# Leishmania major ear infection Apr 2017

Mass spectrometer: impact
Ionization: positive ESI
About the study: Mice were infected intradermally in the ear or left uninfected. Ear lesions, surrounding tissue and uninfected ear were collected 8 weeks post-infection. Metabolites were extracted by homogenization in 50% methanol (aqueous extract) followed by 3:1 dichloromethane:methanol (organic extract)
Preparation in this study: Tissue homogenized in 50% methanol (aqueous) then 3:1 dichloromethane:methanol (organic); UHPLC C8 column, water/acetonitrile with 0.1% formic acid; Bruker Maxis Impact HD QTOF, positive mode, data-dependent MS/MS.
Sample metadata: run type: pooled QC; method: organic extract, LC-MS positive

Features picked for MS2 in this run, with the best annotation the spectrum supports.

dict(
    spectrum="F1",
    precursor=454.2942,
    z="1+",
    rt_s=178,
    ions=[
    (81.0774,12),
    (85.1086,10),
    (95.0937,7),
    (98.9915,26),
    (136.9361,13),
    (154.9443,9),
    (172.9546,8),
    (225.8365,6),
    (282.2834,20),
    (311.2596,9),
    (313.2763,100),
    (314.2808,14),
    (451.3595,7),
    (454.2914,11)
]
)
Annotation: LPE 16:0, C21H44NO7P, [M+H]+; lysophosphatidylethanolamine by its class-specific fragments. The spectrum gives chain length, not branching or attachment site.
Peaks: 311.2596: C19H35O3+ (C2H10NO4P lost) | 313.2763: C19H37O3+ (C2H8NO4P lost) | 454.2914: C21H45NO7P+ (precursor)

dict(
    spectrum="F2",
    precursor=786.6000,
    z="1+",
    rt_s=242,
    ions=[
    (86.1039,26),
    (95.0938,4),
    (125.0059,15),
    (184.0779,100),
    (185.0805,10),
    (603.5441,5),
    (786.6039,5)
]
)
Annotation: The ion is C44H85NO8P+. Class: Glycerophospholipids. Confidence 0.99.
Peaks: 184.0779: C12H10NO+ | 786.6039: C44H85NO8P+ (precursor)

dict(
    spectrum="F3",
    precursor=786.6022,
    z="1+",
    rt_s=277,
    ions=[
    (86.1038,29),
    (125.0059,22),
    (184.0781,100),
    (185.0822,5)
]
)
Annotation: The ion is C44H85NO8P+. Confidence 0.98.
Peaks: 184.0781: C12H10NO+

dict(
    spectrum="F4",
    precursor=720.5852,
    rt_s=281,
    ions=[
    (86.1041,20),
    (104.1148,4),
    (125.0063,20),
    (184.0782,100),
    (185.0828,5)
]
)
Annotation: Not annotated.

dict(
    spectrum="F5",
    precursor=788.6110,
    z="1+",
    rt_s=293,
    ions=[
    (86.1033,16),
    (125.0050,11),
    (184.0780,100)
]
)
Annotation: C44H87NO8P+; most likely C44H86NO8P as [M+H]+. No structure assigned. Confidence 0.95.
Peaks: 184.0780: C12H10NO+

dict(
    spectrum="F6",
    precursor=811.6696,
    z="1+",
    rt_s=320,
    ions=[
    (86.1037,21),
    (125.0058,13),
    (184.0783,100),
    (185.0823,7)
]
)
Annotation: C47H92N2O6P+; most likely C47H91N2O6P as [M+H]+. No structure assigned. Class: Sphingolipids. Confidence 0.95.

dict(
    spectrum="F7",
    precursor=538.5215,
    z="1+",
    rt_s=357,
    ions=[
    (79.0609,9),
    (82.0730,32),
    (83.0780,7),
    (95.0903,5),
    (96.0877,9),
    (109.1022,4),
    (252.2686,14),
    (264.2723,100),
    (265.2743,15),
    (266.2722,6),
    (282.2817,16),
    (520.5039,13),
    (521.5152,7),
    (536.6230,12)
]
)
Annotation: ceramide; Cer 18:1;O2/16:0; C34H67NO3; [M+H]+. Double-bond positions are not determined.
Peaks: 109.1022: C8H13+ | 252.2686: C17H34N+ | 264.2723: C18H34N+ | 282.2817: C18H36NO+

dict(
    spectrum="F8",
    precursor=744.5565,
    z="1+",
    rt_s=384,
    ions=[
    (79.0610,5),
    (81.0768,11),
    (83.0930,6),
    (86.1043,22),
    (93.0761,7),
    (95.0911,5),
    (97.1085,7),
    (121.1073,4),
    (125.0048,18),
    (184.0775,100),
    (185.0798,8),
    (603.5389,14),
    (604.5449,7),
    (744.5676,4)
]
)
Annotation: The ion is C41H79NO8P+. Confidence 0.93.
Peaks: 184.0775: C12H10NO+ | 603.5389: C39H71O4+ (C2H8NO4P lost)
